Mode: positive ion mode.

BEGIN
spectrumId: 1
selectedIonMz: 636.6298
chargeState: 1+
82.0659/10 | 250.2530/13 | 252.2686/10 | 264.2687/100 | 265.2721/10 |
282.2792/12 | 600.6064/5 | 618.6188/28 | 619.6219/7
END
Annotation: Cer 18:1;O2/23:0, C41H81NO3, [M+H]+; ceramide by its class-specific fragments. Observed at 14.7 min.
Fragment ions: 82.0659 = C5H8N+; 250.2530 = C17H32N+; 252.2686 = C17H34N+; 264.2687 = C18H34N+; 282.2792 = C18H36NO+; 600.6064 = C41H78NO+; 618.6188 = C41H80NO2+

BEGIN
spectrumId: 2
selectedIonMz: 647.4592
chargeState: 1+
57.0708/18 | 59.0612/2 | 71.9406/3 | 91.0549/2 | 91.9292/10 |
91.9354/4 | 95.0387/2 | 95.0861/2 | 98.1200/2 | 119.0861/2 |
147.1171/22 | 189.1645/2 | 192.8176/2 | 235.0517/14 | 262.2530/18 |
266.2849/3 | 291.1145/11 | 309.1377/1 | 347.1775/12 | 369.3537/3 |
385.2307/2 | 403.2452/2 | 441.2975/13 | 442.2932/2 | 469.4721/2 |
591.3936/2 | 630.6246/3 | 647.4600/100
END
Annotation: Ion C42H64O3P+, likely [M+H]+ of C42H63O3P; structure open. Confidence 0.90. Observed at 14.7 min.
Candidates for C42H63O3P [M+H]+, with the chance of each: 0.30 Irgafos 168, CC(C)(C)c1ccc(OP(Oc2ccc(C(C)(C)C)cc2C(C)(C)C)Oc2ccc(C(C)(C)C)cc2C(C)(C)C)c(C(C)(C)C)c1; 0.04 tris(3,5-ditert-butylphenyl) phosphite, CC(C)(C)c1cc(OP(Oc2cc(C(C)(C)C)cc(C(C)(C)C)c2)Oc2cc(C(C)(C)C)cc(C(C)(C)C)c2)cc(C(C)(C)C)c1; 0.03 tris[2-tert-butyl-4-(2-methylpropyl)phenyl] phosphite, CC(C)Cc1ccc(OP(Oc2ccc(CC(C)C)cc2C(C)(C)C)Oc2ccc(CC(C)C)cc2C(C)(C)C)c(C(C)(C)C)c1; 0.03 tris(2,5-ditert-butylphenyl) phosphite, CC(C)(C)c1ccc(C(C)(C)C)c(OP(Oc2cc(C(C)(C)C)ccc2C(C)(C)C)Oc2cc(C(C)(C)C)ccc2C(C)(C)C)c1; 0.60 other
Fragment ions: 57.0708 = C4H9+; 91.0549 = C7H7+; 95.0861 = C7H11+; 119.0861 = C9H11+; 147.1171 = C11H15+; 189.1645 = C14H21+; 235.0517 = C12H12O3P+; 291.1145 = C16H20O3P+; 347.1775 = C20H28O3P+; 369.3537 = C27H45+; 647.4600 = precursor

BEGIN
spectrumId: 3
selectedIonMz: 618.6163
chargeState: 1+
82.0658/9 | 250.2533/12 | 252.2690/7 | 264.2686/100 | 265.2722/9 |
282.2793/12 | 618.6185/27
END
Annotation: The ion is C41H80NO2+. Class: Sphingolipids. Confidence 1.00. Observed at 14.8 min.
Fragment ions: 82.0658 = C5H8N+; 250.2533 = C17H32N+; 252.2690 = C17H34N+; 264.2686 = C18H34N+; 282.2793 = C18H36NO+; 618.6185 = precursor

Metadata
Source: Homo sapiens
Mass spectrometer: Q-Exactive
Study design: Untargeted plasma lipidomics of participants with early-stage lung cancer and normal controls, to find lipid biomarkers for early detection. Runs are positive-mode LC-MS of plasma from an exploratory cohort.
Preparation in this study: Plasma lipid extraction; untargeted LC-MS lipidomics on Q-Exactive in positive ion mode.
Sample: material: plasma; clinical group: early-stage lung cancer; method: positive mode LC-MS, Q-Exactive
Study: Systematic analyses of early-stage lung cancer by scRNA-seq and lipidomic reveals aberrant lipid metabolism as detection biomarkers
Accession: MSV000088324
